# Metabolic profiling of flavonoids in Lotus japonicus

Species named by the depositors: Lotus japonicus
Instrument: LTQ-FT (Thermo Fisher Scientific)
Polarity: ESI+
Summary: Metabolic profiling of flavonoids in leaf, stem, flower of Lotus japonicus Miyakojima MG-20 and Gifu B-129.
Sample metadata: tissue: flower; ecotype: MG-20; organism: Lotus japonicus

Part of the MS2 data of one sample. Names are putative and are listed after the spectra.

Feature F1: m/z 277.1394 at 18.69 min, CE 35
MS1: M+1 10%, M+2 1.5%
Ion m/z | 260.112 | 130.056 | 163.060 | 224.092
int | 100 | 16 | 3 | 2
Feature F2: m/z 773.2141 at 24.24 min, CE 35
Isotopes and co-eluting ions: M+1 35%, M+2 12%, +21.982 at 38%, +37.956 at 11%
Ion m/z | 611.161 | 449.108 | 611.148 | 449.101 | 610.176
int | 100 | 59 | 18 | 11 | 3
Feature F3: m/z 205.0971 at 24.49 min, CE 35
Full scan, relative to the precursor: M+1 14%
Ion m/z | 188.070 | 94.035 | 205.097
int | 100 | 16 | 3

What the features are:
F1 (277.1394): Composition C11H21N2O6+; not identified further.
F2 (773.2141): Composition C33H41O21+; not identified further.
F3 (205.0971): Composition C11H13N2O2+; not identified further.
